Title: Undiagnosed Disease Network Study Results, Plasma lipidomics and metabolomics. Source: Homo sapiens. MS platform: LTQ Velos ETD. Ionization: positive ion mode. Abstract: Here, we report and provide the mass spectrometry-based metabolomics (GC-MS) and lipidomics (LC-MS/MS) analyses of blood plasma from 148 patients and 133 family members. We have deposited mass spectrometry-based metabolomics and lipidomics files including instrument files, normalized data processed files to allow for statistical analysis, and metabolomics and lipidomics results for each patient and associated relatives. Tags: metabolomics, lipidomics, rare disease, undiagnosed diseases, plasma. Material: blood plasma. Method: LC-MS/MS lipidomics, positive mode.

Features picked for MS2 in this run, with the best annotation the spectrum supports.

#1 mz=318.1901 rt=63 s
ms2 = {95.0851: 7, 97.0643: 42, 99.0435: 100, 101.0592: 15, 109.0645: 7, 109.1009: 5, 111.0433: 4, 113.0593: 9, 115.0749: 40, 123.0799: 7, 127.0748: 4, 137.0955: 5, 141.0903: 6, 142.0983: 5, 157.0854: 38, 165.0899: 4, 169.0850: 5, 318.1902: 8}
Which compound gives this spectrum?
Ion formula C15H28NO6+; adduct and structure open. Confidence 0.98.
Peaks:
- 95.0851 = C7H11+
- 97.0643 = C6H9O+
- 99.0435 = C5H7O2+
- 101.0592 = C5H9O2+
- 109.0645 = C7H9O+
- 109.1009 = C8H13+
- 111.0433 = C6H7O2+
- 113.0593 = C6H9O2+
- 115.0749 = C6H11O2+
- 123.0799 = C8H11O+
- 127.0748 = C7H11O2+
- 137.0955 = C9H13O+
- 141.0903 = C8H13O2+
- 157.0854 = C8H13O3+
- 165.0899 = C10H13O2+
- 169.0850 = C9H13O3+
- 318.1902 = C15H28NO6+ (precursor)

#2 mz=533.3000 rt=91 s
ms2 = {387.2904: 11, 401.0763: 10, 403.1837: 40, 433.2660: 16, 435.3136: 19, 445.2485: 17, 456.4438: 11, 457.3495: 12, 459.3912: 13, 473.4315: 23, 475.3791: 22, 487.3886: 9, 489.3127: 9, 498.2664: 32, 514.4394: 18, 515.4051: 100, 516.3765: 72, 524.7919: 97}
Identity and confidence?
Unknown.

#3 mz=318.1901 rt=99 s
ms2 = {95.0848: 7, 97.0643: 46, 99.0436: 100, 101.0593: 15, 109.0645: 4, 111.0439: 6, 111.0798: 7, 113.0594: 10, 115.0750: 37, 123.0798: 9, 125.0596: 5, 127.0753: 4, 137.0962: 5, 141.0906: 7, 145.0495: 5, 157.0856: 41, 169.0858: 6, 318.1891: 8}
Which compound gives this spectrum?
Ion C15H28NO6+, likely [M+NH4]+ of C15H24O6; structure open. Confidence 0.93.
Peaks:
- 95.0848 = C7H11+
- 97.0643 = C6H9O+
- 99.0436 = C5H7O2+
- 101.0593 = C5H9O2+
- 109.0645 = C7H9O+
- 111.0439 = C6H7O2+
- 111.0798 = C7H11O+
- 113.0594 = C6H9O2+
- 115.0750 = C6H11O2+
- 123.0798 = C8H11O+
- 125.0596 = C7H9O2+
- 127.0753 = C7H11O2+
- 137.0962 = C9H13O+
- 141.0906 = C8H13O2+
- 145.0495 = C6H9O4+
- 157.0856 = C8H13O3+
- 169.0858 = C9H13O3+
- 318.1891 = C15H28NO6+ (precursor)

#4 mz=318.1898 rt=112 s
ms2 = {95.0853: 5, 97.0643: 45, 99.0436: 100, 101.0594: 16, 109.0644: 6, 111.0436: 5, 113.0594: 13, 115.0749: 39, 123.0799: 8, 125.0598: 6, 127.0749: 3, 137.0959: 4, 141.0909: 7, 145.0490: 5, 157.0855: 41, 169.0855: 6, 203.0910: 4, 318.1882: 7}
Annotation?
Ion formula C15H28NO6+; adduct and structure open. Confidence 0.98.
Peaks:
- 95.0853 = C7H11+
- 97.0643 = C6H9O+
- 99.0436 = C5H7O2+
- 101.0594 = C5H9O2+
- 109.0644 = C7H9O+
- 111.0436 = C6H7O2+
- 113.0594 = C6H9O2+
- 115.0749 = C6H11O2+
- 123.0799 = C8H11O+
- 125.0598 = C7H9O2+
- 141.0909 = C8H13O2+
- 145.0490 = C6H9O4+
- 157.0855 = C8H13O3+
- 169.0855 = C9H13O3+
- 203.0910 = C9H15O5+
- 318.1882 = C15H28NO6+ (precursor)

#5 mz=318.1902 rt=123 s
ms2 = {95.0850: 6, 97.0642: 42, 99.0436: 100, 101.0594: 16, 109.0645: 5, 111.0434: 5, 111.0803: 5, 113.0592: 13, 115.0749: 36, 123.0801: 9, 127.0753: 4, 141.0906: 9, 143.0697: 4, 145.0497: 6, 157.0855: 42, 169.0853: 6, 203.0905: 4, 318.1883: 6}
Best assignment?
Ion formula C15H28NO6+; adduct and structure open. Confidence 0.99.
Peaks:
- 95.0850 = C7H11+
- 97.0642 = C6H9O+
- 99.0436 = C5H7O2+
- 101.0594 = C5H9O2+
- 109.0645 = C7H9O+
- 111.0434 = C6H7O2+
- 111.0803 = C7H11O+
- 113.0592 = C6H9O2+
- 115.0749 = C6H11O2+
- 123.0801 = C8H11O+
- 141.0906 = C8H13O2+
- 143.0697 = C7H11O3+
- 145.0497 = C6H9O4+
- 157.0855 = C8H13O3+
- 169.0853 = C9H13O3+
- 203.0905 = C9H15O5+
- 318.1883 = C15H28NO6+ (precursor)

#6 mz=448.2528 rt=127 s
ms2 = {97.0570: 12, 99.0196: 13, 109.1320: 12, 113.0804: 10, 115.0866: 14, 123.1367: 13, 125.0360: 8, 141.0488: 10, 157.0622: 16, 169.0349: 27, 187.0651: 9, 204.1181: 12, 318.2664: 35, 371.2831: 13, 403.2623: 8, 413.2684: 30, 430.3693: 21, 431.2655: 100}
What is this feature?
Unassigned.

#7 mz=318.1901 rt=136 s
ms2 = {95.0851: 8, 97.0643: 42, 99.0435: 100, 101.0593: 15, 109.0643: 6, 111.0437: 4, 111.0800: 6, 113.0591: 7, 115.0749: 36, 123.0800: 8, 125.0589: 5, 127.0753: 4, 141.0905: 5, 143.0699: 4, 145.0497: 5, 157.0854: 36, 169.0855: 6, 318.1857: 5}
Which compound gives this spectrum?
Ion formula C15H28NO6+; adduct and structure open. Confidence 0.98.
Peaks:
- 95.0851 = C7H11+
- 97.0643 = C6H9O+
- 99.0435 = C5H7O2+
- 101.0593 = C5H9O2+
- 109.0643 = C7H9O+
- 111.0437 = C6H7O2+
- 111.0800 = C7H11O+
- 113.0591 = C6H9O2+
- 115.0749 = C6H11O2+
- 123.0800 = C8H11O+
- 125.0589 = C7H9O2+
- 127.0753 = C7H11O2+
- 141.0905 = C8H13O2+
- 143.0699 = C7H11O3+
- 145.0497 = C6H9O4+
- 157.0854 = C8H13O3+
- 169.0855 = C9H13O3+

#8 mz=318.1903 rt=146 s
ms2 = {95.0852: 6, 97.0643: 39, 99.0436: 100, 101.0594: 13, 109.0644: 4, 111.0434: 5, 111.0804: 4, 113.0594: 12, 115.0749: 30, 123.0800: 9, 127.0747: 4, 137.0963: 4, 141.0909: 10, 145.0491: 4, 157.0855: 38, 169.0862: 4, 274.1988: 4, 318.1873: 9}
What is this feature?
Ion C15H28NO6+, likely [M+NH4]+ of C15H24O6; structure open. Confidence 0.93.
Peaks:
- 95.0852 = C7H11+
- 97.0643 = C6H9O+
- 99.0436 = C5H7O2+
- 101.0594 = C5H9O2+
- 109.0644 = C7H9O+
- 111.0434 = C6H7O2+
- 113.0594 = C6H9O2+
- 115.0749 = C6H11O2+
- 123.0800 = C8H11O+
- 137.0963 = C9H13O+
- 141.0909 = C8H13O2+
- 157.0855 = C8H13O3+
- 169.0862 = C9H13O3+
- 318.1873 = C15H28NO6+ (precursor)

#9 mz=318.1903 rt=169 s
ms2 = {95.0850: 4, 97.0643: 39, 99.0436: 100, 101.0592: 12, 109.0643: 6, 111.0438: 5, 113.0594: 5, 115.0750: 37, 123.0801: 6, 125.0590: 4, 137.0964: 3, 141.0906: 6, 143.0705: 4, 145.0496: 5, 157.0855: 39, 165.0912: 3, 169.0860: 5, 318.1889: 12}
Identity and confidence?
Ion C15H28NO6+, likely [M+NH4]+ of C15H24O6; structure open. Confidence 0.93.
Peaks:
- 95.0850 = C7H11+
- 97.0643 = C6H9O+
- 99.0436 = C5H7O2+
- 101.0592 = C5H9O2+
- 109.0643 = C7H9O+
- 111.0438 = C6H7O2+
- 113.0594 = C6H9O2+
- 115.0750 = C6H11O2+
- 123.0801 = C8H11O+
- 141.0906 = C8H13O2+
- 145.0496 = C6H9O4+
- 157.0855 = C8H13O3+
- 169.0860 = C9H13O3+
- 318.1889 = C15H28NO6+ (precursor)

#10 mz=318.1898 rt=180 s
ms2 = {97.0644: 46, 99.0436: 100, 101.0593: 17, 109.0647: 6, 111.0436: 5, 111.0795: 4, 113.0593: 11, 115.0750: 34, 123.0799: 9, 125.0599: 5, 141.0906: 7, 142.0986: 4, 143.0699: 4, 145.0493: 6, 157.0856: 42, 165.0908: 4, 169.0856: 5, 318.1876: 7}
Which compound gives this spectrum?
Ion formula C15H28NO6+; adduct and structure open. Confidence 0.99.
Peaks:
- 97.0644 = C6H9O+
- 99.0436 = C5H7O2+
- 101.0593 = C5H9O2+
- 109.0647 = C7H9O+
- 111.0436 = C6H7O2+
- 113.0593 = C6H9O2+
- 115.0750 = C6H11O2+
- 123.0799 = C8H11O+
- 125.0599 = C7H9O2+
- 141.0906 = C8H13O2+
- 143.0699 = C7H11O3+
- 145.0493 = C6H9O4+
- 157.0856 = C8H13O3+
- 165.0908 = C10H13O2+
- 169.0856 = C9H13O3+
- 318.1876 = C15H28NO6+ (precursor)

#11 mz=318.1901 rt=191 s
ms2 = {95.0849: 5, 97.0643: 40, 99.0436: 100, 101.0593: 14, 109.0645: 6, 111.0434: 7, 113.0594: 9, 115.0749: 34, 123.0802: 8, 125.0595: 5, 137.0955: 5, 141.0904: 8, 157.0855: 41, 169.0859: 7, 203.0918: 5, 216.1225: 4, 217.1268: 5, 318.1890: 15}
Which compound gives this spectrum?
Ion C15H28NO6+, likely [M+NH4]+ of C15H24O6; structure open. Confidence 0.93.
Peaks:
- 95.0849 = C7H11+
- 97.0643 = C6H9O+
- 99.0436 = C5H7O2+
- 101.0593 = C5H9O2+
- 109.0645 = C7H9O+
- 111.0434 = C6H7O2+
- 113.0594 = C6H9O2+
- 115.0749 = C6H11O2+
- 123.0802 = C8H11O+
- 125.0595 = C7H9O2+
- 137.0955 = C9H13O+
- 141.0904 = C8H13O2+
- 157.0855 = C8H13O3+
- 169.0859 = C9H13O3+
- 203.0918 = C9H15O5+
- 216.1225 = C10H18NO4+
- 318.1890 = C15H28NO6+ (precursor)

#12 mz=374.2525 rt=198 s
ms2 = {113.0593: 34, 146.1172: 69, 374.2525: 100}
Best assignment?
Precursor ion composition C19H36NO6+; no structure assigned.
Peaks:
- 113.0593 = C6H9O2+
- 146.1172 = C7H16NO2+
- 374.2525 = C19H36NO6+ (precursor)

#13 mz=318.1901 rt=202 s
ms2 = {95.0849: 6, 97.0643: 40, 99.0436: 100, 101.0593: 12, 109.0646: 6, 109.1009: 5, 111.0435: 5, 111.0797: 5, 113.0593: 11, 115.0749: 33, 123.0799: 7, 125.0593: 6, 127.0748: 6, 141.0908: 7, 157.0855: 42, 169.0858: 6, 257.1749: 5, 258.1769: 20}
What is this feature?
Ion C15H28NO6+, likely [M+NH4]+ of C15H24O6; structure open. Confidence 0.92.
Peaks:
- 95.0849 = C7H11+
- 97.0643 = C6H9O+
- 99.0436 = C5H7O2+
- 101.0593 = C5H9O2+
- 109.0646 = C7H9O+
- 109.1009 = C8H13+
- 111.0435 = C6H7O2+
- 111.0797 = C7H11O+
- 113.0593 = C6H9O2+
- 115.0749 = C6H11O2+
- 123.0799 = C8H11O+
- 125.0593 = C7H9O2+
- 127.0748 = C7H11O2+
- 141.0908 = C8H13O2+
- 157.0855 = C8H13O3+
- 169.0858 = C9H13O3+
- 257.1749 = C14H25O4+

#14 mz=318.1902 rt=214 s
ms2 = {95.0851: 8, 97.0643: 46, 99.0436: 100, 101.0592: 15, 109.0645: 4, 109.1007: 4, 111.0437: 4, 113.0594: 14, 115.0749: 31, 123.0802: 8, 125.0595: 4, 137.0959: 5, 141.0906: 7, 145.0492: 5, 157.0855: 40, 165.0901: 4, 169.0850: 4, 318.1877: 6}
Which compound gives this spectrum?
Ion formula C15H28NO6+; adduct and structure open. Confidence 0.98.
Peaks:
- 95.0851 = C7H11+
- 97.0643 = C6H9O+
- 99.0436 = C5H7O2+
- 101.0592 = C5H9O2+
- 109.0645 = C7H9O+
- 111.0437 = C6H7O2+
- 113.0594 = C6H9O2+
- 115.0749 = C6H11O2+
- 123.0802 = C8H11O+
- 137.0959 = C9H13O+
- 141.0906 = C8H13O2+
- 145.0492 = C6H9O4+
- 157.0855 = C8H13O3+
- 165.0901 = C10H13O2+
- 169.0850 = C9H13O3+
- 318.1877 = C15H28NO6+ (precursor)

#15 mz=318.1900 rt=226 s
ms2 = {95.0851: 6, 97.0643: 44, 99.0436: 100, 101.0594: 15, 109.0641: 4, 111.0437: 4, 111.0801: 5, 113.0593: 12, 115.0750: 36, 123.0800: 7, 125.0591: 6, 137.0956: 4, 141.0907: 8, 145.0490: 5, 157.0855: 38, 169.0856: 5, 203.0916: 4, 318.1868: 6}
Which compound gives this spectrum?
Ion formula C15H28NO6+; adduct and structure open. Confidence 0.98.
Peaks:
- 95.0851 = C7H11+
- 97.0643 = C6H9O+
- 99.0436 = C5H7O2+
- 101.0594 = C5H9O2+
- 109.0641 = C7H9O+
- 111.0801 = C7H11O+
- 113.0593 = C6H9O2+
- 115.0750 = C6H11O2+
- 123.0800 = C8H11O+
- 125.0591 = C7H9O2+
- 137.0956 = C9H13O+
- 141.0907 = C8H13O2+
- 145.0490 = C6H9O4+
- 157.0855 = C8H13O3+
- 169.0856 = C9H13O3+
- 318.1868 = C15H28NO6+ (precursor)

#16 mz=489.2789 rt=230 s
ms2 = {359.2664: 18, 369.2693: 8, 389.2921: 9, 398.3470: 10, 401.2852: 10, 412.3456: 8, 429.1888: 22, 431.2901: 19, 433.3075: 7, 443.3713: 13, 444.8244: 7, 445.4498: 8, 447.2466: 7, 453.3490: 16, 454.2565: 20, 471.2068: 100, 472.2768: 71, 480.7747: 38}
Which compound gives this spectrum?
Not annotated.

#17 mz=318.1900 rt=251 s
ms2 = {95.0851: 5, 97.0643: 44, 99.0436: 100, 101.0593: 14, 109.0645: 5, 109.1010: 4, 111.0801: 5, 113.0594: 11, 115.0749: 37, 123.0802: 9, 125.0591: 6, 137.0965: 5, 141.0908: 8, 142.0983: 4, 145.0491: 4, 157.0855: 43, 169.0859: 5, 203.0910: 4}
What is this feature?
Ion C15H28NO6+, likely [M+NH4]+ of C15H24O6; structure open. Confidence 0.93.
Peaks:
- 95.0851 = C7H11+
- 97.0643 = C6H9O+
- 99.0436 = C5H7O2+
- 101.0593 = C5H9O2+
- 109.0645 = C7H9O+
- 111.0801 = C7H11O+
- 113.0594 = C6H9O2+
- 115.0749 = C6H11O2+
- 123.0802 = C8H11O+
- 125.0591 = C7H9O2+
- 137.0965 = C9H13O+
- 141.0908 = C8H13O2+
- 145.0491 = C6H9O4+
- 157.0855 = C8H13O3+
- 169.0859 = C9H13O3+
- 203.0910 = C9H15O5+

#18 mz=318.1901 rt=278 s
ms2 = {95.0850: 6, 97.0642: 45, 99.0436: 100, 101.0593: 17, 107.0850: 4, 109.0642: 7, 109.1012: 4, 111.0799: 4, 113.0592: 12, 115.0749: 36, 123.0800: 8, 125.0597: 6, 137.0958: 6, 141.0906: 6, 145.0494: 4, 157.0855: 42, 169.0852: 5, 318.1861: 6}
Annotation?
Ion formula C15H28NO6+; adduct and structure open. Confidence 0.98.
Peaks:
- 95.0850 = C7H11+
- 97.0642 = C6H9O+
- 99.0436 = C5H7O2+
- 101.0593 = C5H9O2+
- 109.0642 = C7H9O+
- 111.0799 = C7H11O+
- 113.0592 = C6H9O2+
- 115.0749 = C6H11O2+
- 123.0800 = C8H11O+
- 125.0597 = C7H9O2+
- 137.0958 = C9H13O+
- 141.0906 = C8H13O2+
- 145.0494 = C6H9O4+
- 157.0855 = C8H13O3+
- 169.0852 = C9H13O3+

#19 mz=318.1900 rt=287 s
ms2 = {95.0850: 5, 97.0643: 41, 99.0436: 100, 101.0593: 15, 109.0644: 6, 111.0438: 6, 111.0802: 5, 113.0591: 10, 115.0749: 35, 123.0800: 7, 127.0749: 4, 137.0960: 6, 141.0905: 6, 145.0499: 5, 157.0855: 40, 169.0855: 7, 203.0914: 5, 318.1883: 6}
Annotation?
Ion formula C15H28NO6+; adduct and structure open. Confidence 0.99.
Peaks:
- 95.0850 = C7H11+
- 97.0643 = C6H9O+
- 99.0436 = C5H7O2+
- 101.0593 = C5H9O2+
- 109.0644 = C7H9O+
- 111.0438 = C6H7O2+
- 111.0802 = C7H11O+
- 113.0591 = C6H9O2+
- 115.0749 = C6H11O2+
- 123.0800 = C8H11O+
- 127.0749 = C7H11O2+
- 137.0960 = C9H13O+
- 141.0905 = C8H13O2+
- 145.0499 = C6H9O4+
- 157.0855 = C8H13O3+
- 169.0855 = C9H13O3+
- 203.0914 = C9H15O5+
- 318.1883 = C15H28NO6+ (precursor)

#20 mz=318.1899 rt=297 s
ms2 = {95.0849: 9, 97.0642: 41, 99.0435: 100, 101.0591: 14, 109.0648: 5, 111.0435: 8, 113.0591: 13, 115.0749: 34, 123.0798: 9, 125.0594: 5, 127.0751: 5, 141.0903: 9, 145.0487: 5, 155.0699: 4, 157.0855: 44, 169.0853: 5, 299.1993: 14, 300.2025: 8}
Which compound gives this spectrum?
Ion C15H28NO6+, likely [M+NH4]+ of C15H24O6; structure open. Confidence 0.92.
Peaks:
- 95.0849 = C7H11+
- 97.0642 = C6H9O+
- 99.0435 = C5H7O2+
- 101.0591 = C5H9O2+
- 109.0648 = C7H9O+
- 111.0435 = C6H7O2+
- 113.0591 = C6H9O2+
- 115.0749 = C6H11O2+
- 123.0798 = C8H11O+
- 125.0594 = C7H9O2+
- 127.0751 = C7H11O2+
- 141.0903 = C8H13O2+
- 145.0487 = C6H9O4+
- 155.0699 = C8H11O3+
- 157.0855 = C8H13O3+
- 169.0853 = C9H13O3+

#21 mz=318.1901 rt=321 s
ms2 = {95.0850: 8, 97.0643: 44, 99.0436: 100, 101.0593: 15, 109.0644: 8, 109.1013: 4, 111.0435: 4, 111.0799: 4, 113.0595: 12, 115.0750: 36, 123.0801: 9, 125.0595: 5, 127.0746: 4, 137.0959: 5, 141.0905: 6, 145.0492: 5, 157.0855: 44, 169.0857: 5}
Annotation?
Ion formula C15H28NO6+; adduct and structure open. Confidence 0.98.
Peaks:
- 95.0850 = C7H11+
- 97.0643 = C6H9O+
- 99.0436 = C5H7O2+
- 101.0593 = C5H9O2+
- 109.0644 = C7H9O+
- 111.0435 = C6H7O2+
- 113.0595 = C6H9O2+
- 115.0750 = C6H11O2+
- 123.0801 = C8H11O+
- 125.0595 = C7H9O2+
- 137.0959 = C9H13O+
- 141.0905 = C8H13O2+
- 145.0492 = C6H9O4+
- 157.0855 = C8H13O3+
- 169.0857 = C9H13O3+

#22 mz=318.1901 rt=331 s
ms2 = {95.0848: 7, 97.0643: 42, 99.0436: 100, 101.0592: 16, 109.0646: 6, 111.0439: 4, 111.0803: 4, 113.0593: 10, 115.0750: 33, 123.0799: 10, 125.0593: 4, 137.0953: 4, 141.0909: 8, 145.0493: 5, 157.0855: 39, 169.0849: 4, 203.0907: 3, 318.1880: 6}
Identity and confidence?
Ion formula C15H28NO6+; adduct and structure open. Confidence 0.98.
Peaks:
- 95.0848 = C7H11+
- 97.0643 = C6H9O+
- 99.0436 = C5H7O2+
- 101.0592 = C5H9O2+
- 109.0646 = C7H9O+
- 111.0439 = C6H7O2+
- 113.0593 = C6H9O2+
- 115.0750 = C6H11O2+
- 123.0799 = C8H11O+
- 125.0593 = C7H9O2+
- 141.0909 = C8H13O2+
- 145.0493 = C6H9O4+
- 157.0855 = C8H13O3+
- 169.0849 = C9H13O3+
- 318.1880 = C15H28NO6+ (precursor)

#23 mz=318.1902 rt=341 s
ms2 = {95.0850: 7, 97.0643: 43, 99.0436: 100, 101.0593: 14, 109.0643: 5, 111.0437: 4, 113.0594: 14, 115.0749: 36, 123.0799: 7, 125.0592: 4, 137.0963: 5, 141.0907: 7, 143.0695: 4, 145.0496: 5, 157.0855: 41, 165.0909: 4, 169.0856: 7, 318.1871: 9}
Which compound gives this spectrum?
Ion formula C15H28NO6+; adduct and structure open. Confidence 0.99.
Peaks:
- 95.0850 = C7H11+
- 97.0643 = C6H9O+
- 99.0436 = C5H7O2+
- 101.0593 = C5H9O2+
- 109.0643 = C7H9O+
- 111.0437 = C6H7O2+
- 113.0594 = C6H9O2+
- 115.0749 = C6H11O2+
- 123.0799 = C8H11O+
- 137.0963 = C9H13O+
- 141.0907 = C8H13O2+
- 143.0695 = C7H11O3+
- 145.0496 = C6H9O4+
- 157.0855 = C8H13O3+
- 169.0856 = C9H13O3+
- 318.1871 = C15H28NO6+ (precursor)

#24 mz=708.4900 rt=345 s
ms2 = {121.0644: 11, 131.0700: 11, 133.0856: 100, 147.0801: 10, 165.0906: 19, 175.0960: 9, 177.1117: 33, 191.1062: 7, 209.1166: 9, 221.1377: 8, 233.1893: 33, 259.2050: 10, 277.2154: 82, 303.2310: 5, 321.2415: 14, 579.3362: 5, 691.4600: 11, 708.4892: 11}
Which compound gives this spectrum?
Ion C36H70NO12+, likely [M+NH4]+ of C36H66O12; structure open. Confidence 0.90.
Ranked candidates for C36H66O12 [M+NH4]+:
- Octoxynol-11, CC(C)(C)CC(C)(C)c1ccc(OCCOCCOCCOCCOCCOCCOCCOCCOCCOCCOCCO)cc1 (44%)
- CCCCCCCCc1ccc(OCCOCCOCCOCCOCCOCCOCCOCCOCCOCCOCCO)cc1 (20%)
- none of these (36%)
Peaks:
- 121.0644 = C8H9O+
- 131.0700 = C6H11O3+
- 133.0856 = C6H13O3+
- 147.0801 = C10H11O+
- 165.0906 = C10H13O2+
- 175.0960 = C8H15O4+
- 177.1117 = C8H17O4+
- 191.1062 = C12H15O2+
- 209.1166 = C12H17O3+
- 221.1377 = C10H21O5+
- 233.1893 = C16H25O+
- 259.2050 = C18H27O+
- 277.2154 = C18H29O2+
- 303.2310 = C20H31O2+
- 321.2415 = C20H33O3+
- 579.3362 = C28H51O12+
- 691.4600 = C36H67O12+
- 708.4892 = C36H70NO12+ (precursor)

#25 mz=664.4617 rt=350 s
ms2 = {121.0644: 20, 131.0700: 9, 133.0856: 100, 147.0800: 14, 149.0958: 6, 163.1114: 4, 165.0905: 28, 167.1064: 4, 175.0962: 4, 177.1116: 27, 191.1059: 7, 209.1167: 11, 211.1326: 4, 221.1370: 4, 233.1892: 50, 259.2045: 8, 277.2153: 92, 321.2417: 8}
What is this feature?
Ion C34H66NO11+, likely [M+NH4]+ of C34H62O11; structure open. Likely class: Benzene and substituted derivatives. Confidence 0.97.
Ranked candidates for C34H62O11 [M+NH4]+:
- Oxtoxynol-10, CC(C)(C)CC(C)(C)c1ccc(OCCOCCOCCOCCOCCOCCOCCOCCOCCOCCO)cc1 (47%)
- CCCCCCCCc1ccc(OCCOCCOCCOCCOCCOCCOCCOCCOCCOCCO)cc1 (9%)
- CCCCCC(C)(C)c1ccc(OCCOCCOCCOCCOCCOCCOCCOCCOCCOCCO)cc1 (3%)
- none of these (41%)
Peaks:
- 121.0644 = C8H9O+
- 131.0700 = C6H11O3+
- 133.0856 = C6H13O3+
- 147.0800 = C10H11O+
- 149.0958 = C10H13O+
- 165.0905 = C10H13O2+
- 177.1116 = C8H17O4+
- 191.1059 = C12H15O2+
- 209.1167 = C12H17O3+
- 221.1370 = C10H21O5+
- 233.1892 = C16H25O+
- 259.2045 = C18H27O+
- 277.2153 = C18H29O2+
- 321.2417 = C20H33O3+

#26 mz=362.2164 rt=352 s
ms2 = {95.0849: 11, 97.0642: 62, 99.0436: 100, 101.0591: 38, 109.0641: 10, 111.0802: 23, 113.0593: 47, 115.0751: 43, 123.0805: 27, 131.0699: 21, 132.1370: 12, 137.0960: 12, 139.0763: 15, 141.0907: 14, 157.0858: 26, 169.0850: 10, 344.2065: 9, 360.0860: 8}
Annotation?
Ion C17H32NO7+, likely [M+NH4]+ of C17H28O7; structure open. Confidence 0.79.
Peaks:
- 95.0849 = C7H11+
- 97.0642 = C6H9O+
- 99.0436 = C5H7O2+
- 101.0591 = C5H9O2+
- 109.0641 = C7H9O+
- 111.0802 = C7H11O+
- 113.0593 = C6H9O2+
- 115.0751 = C6H11O2+
- 123.0805 = C8H11O+
- 131.0699 = C6H11O3+
- 137.0960 = C9H13O+
- 141.0907 = C8H13O2+
- 157.0858 = C8H13O3+
- 169.0850 = C9H13O3+
- 344.2065 = C17H30NO6+

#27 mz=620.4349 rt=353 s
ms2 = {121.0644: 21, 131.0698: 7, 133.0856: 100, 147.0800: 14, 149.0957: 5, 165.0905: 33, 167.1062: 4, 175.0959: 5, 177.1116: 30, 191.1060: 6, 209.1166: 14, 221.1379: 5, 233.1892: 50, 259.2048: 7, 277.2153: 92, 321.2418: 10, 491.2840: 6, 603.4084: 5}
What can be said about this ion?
Ion C32H62NO10+, likely [M+NH4]+ of C32H58O10; structure open. Confidence 1.00.
Ranked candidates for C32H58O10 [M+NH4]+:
- Igepal CA, CC(C)(C)CC(C)(C)c1ccc(OCCOCCOCCOCCOCCOCCOCCOCCOCCO)cc1 (44%)
- CCCCCCCCc1ccc(OCCOCCOCCOCCOCCOCCOCCOCCOCCO)cc1 (14%)
- none of these (42%)
Peaks:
- 121.0644 = C8H9O+
- 131.0698 = C6H11O3+
- 133.0856 = C6H13O3+
- 147.0800 = C10H11O+
- 149.0957 = C10H13O+
- 165.0905 = C10H13O2+
- 167.1062 = C10H15O2+
- 175.0959 = C8H15O4+
- 177.1116 = C8H17O4+
- 191.1060 = C12H15O2+
- 209.1166 = C12H17O3+
- 221.1379 = C10H21O5+
- 233.1892 = C16H25O+
- 259.2048 = C18H27O+
- 277.2153 = C18H29O2+
- 321.2418 = C20H33O3+
- 491.2840 = C24H43O10+
- 603.4084 = C32H59O10+

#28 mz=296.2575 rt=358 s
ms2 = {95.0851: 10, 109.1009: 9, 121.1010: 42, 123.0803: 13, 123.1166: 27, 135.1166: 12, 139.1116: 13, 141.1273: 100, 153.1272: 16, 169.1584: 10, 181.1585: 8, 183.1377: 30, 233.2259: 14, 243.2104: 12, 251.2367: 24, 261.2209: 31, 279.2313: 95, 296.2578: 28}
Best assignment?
Ion formula C18H34NO2+; adduct and structure open. Confidence 1.00.
Peaks:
- 95.0851 = C7H11+
- 109.1009 = C8H13+
- 121.1010 = C9H13+
- 123.0803 = C8H11O+
- 123.1166 = C9H15+
- 135.1166 = C10H15+
- 139.1116 = C9H15O+
- 141.1273 = C9H17O+
- 153.1272 = C10H17O+
- 169.1584 = C11H21O+
- 181.1585 = C12H21O+
- 183.1377 = C11H19O2+
- 233.2259 = C17H29+
- 243.2104 = C18H27+
- 251.2367 = C17H31O+
- 261.2209 = C18H29O+
- 279.2313 = C18H31O2+
- 296.2578 = C18H34NO2+ (precursor)

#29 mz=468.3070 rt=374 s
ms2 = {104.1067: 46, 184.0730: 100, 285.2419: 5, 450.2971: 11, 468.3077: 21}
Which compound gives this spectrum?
Lipid: LPC 14:0 (C22H46NO7P, [M+H]+).
Peaks:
- 104.1067 = C5H14NO+
- 184.0730 = C5H15NO4P+
- 285.2419 = C17H33O3+
- 450.2971 = C22H45NO6P+
- 468.3077 = C22H47NO7P+ (precursor)
